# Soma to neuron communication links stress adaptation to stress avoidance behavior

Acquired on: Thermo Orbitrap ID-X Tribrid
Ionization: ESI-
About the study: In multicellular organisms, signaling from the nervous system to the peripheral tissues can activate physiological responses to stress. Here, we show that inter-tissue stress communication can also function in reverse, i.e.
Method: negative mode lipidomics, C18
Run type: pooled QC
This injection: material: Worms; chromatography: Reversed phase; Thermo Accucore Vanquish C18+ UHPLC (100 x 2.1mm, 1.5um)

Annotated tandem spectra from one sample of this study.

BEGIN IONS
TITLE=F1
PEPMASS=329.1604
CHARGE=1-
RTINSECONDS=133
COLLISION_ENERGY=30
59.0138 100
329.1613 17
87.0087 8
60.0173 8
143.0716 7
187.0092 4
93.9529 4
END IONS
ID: The ion is C16H25O7-. Another ion of the same compound would help confirm this.
Peaks:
- 329.1613 C16H25O7- precursor
- 143.0716 C7H11O3-
- 87.0087 C3H3O3-
- 59.0138 C2H3O2-

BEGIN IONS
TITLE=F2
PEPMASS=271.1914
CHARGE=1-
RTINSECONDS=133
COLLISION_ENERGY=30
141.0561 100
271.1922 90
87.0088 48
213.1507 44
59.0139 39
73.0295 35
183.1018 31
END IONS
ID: The ion is C15H27O4-.
Peaks:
- 271.1922 C15H27O4- precursor
- 183.1018 C10H15O3-
- 141.0561 C7H9O3-
- 87.0088 C3H3O3-
- 73.0295 C3H5O2-
- 59.0139 C2H3O2-

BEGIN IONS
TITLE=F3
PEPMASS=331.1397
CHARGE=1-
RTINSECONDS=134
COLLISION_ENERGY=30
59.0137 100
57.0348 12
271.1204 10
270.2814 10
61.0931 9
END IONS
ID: The ion is C15H23O8-.
Peaks:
- 59.0137 C2H3O2-
- 57.0348 C3H5O-

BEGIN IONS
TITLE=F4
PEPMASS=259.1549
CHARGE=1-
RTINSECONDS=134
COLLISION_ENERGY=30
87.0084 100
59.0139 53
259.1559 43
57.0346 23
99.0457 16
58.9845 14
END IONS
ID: The ion is C13H23O5-.
Peaks:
- 259.1559 C13H23O5- precursor
- 99.0457 C5H7O2-
- 87.0084 C3H3O3-
- 59.0139 C2H3O2-
- 57.0346 C3H5O-

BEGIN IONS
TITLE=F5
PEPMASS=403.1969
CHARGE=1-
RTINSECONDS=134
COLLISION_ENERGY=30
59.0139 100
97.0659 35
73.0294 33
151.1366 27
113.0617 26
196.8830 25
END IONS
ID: The ion is C19H31O9-.
Peaks:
- 113.0617 C6H9O2-
- 97.0659 C6H9O-
- 73.0294 C3H5O2-
- 59.0139 C2H3O2-

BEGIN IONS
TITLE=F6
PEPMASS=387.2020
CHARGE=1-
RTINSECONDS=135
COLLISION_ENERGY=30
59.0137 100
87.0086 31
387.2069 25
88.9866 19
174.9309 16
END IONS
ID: The ion is C19H31O8-.
Peaks:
- 387.2069 C19H31O8- precursor
- 87.0086 C3H3O3-
- 59.0137 C2H3O2-

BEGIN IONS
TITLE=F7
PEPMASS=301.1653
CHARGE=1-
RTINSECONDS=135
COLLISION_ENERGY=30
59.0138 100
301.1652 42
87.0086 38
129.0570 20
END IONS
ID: The ion is C15H25O6-.
Peaks:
- 301.1652 C15H25O6- precursor
- 87.0086 C3H3O3-
- 59.0138 C2H3O2-

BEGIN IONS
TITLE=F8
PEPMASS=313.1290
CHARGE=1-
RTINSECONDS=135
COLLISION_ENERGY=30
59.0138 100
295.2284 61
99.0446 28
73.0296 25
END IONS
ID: The ion is C15H21O7-.
Peaks:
- 99.0446 C5H7O2-
- 73.0296 C3H5O2-
- 59.0138 C2H3O2-

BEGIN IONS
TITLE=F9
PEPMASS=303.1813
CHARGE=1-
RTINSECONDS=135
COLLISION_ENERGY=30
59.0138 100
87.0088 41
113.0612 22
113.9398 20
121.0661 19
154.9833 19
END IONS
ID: The ion is C15H27O6-.
Peaks:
- 121.0661 C8H9O-
- 113.0612 C6H9O2-
- 87.0088 C3H3O3-
- 59.0138 C2H3O2-

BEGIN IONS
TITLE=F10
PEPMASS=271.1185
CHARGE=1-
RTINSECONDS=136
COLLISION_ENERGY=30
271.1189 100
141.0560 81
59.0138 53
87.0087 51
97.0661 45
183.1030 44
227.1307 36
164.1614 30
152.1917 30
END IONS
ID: The ion is C13H19O6-.
Peaks:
- 271.1189 C13H19O6- precursor
- 183.1030 C10H15O3-
- 141.0560 C7H9O3-
- 97.0661 C6H9O-
- 87.0087 C3H3O3-
- 59.0138 C2H3O2-

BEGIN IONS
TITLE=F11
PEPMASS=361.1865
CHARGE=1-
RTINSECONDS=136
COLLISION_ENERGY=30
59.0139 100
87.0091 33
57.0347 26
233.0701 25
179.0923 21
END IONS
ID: The ion is C17H29O8-.
Peaks:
- 179.0923 C7H15O5-
- 87.0091 C3H3O3-
- 59.0139 C2H3O2-
- 57.0347 C3H5O-

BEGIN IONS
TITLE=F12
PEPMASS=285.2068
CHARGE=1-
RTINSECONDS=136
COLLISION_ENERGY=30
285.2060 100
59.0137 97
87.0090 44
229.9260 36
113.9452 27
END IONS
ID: The ion is C16H29O4-.
Peaks:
- 285.2060 C16H29O4- precursor
- 87.0090 C3H3O3-
- 59.0137 C2H3O2-
